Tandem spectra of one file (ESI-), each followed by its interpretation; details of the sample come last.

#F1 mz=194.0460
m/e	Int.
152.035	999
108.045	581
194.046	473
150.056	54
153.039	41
Ion C9H8NO4-, likely [M-H]- of C9H9NO4; structure open. Likely class: Benzene and substituted derivatives. Retention 5.0 min. Energy setting: 30.
Fragment ions: 108.045 C6H6NO- | 150.056 C8H8NO2- | 152.035 C7H6NO3- | 194.046 C9H8NO4- precursor
Possible structures for C9H9NO4 [M-H]- (probability): 4-acetamido-3-hydroxybenzoic acid, CC(=O)Nc1ccc(C(=O)O)cc1O (0.10) | 3-Acetamido-4-hydroxybenzoic acid, CC(=O)Nc1cc(C(=O)O)ccc1O (0.04) | other (0.86)

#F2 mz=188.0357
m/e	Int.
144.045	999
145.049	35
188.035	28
Ion C10H6NO3-, likely [M-H]- of C10H7NO3; structure open. Retention 4.8 min. Energy setting: 30.
Fragment ions: 144.045 C9H6NO- | 188.035 C10H6NO3- precursor
Possible structures for C10H7NO3 [M-H]- (probability): Kynurenic acid, O=C(O)c1cc(=O)c2ccccc2[nH]1 (0.36) | 4-oxo-1H-quinoline-3-carboxylic acid, O=C(O)c1cnc2ccccc2c1O (0.04) | other (0.60)

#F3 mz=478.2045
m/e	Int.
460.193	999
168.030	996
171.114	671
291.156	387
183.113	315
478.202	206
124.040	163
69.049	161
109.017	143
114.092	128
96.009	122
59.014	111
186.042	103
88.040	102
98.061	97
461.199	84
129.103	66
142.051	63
Ion C19H32N3O11-, likely [M-H]- of C19H33N3O11; structure open. Retention 4.8 min. Energy setting: 30.
Fragment ions: 59.014 C2H3O2- | 88.040 C3H6NO2- | 96.009 C4H2NO2- | 98.061 C5H8NO- | 109.017 C5H3NO2-• | 114.092 C6H12NO- | 124.040 C6H6NO2- | 129.103 C6H13N2O- | 142.051 C6H8NO3- | 168.030 C7H6NO4- | 171.114 C8H15N2O2- | 183.113 C9H15N2O2- | 291.156 C12H23N2O6- | 460.193 C19H30N3O10- | 478.202 C19H32N3O11- precursor

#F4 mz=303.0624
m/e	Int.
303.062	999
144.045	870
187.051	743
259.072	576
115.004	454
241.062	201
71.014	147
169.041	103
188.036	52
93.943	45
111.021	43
Ion C14H11N2O6-, likely [M-H]- of C14H12N2O6; structure open. Likely class: Carboxylic acids and derivatives. Retention 5.0 min. Energy setting: 30.
Fragment ions: 71.014 C3H3O2- | 115.004 C4H3O4- | 144.045 C9H6NO- | 187.051 C10H7N2O2- | 188.036 C10H6NO3- | 241.062 C13H9N2O3- | 259.072 C13H11N2O4- | 303.062 C14H11N2O6- precursor
Possible structures for C14H12N2O6 [M-H]- (probability): O=C(O)CC(NC(=O)c1nc2ccccc2cc1O)C(=O)O (in silico) (0.13) | 2-(2-oxo-1,2-dihydroquinoline-4-carboxamido)succinic acid, O=C(O)CC(NC(=O)c1cc(O)nc2ccccc12)C(=O)O (0.09) | other (0.78)

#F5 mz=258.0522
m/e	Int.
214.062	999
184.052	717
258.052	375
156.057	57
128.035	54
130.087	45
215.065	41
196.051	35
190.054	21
Composition C12H8N3O4-; not identified further. Retention 4.6 min. Energy setting: 30.
Fragment ions: 156.057 C9H6N3- | 184.052 C10H6N3O- | 214.062 C11H8N3O2- | 258.052 C12H8N3O4- precursor

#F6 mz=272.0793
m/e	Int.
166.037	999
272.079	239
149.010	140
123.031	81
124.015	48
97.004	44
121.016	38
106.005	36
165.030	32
Ion C12H10N5O3-; neutral C12H11N5O3, RDBE 10; structure open. Retention 5.0 min. Energy setting: 30.
Fragment ions: 97.004 C3HN2O2- | 123.031 C4H3N4O- | 124.015 C4H2N3O2- | 166.037 C5H4N5O2- | 272.079 C12H10N5O3- precursor

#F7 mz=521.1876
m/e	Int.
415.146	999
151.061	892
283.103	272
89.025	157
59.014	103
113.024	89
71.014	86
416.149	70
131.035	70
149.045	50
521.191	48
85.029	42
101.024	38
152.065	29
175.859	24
Ion formula probably C22H33O14-. Retention 5.0 min. Energy setting: 30.
Fragment ions: 59.014 C2H3O2- | 71.014 C3H3O2- | 85.029 C4H5O2- | 89.025 C3H5O3- | 113.024 C5H5O3- | 131.035 C5H7O4- | 149.045 C5H9O5- | 151.061 C5H11O5- | 283.103 C10H19O9- | 415.146 C15H27O13- | 521.191 C22H33O14- precursor

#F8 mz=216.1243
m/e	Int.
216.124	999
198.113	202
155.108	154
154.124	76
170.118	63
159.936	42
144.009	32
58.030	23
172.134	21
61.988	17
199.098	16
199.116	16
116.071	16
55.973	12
Composition C10H18NO4-; not identified further. Likely class: Carboxylic acids and derivatives. Retention 4.7 min. Energy setting: 30.
Fragment ions: 58.030 C2H4NO- | 116.071 C5H10NO2- | 154.124 C9H16NO- | 155.108 C9H15O2- | 170.118 C9H16NO2- | 172.134 C9H18NO2- | 198.113 C10H16NO3- | 199.098 C10H15O4- | 216.124 C10H18NO4- precursor

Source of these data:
Mass spectrometer: Thermo Scientific Q Exactive Plus
Repository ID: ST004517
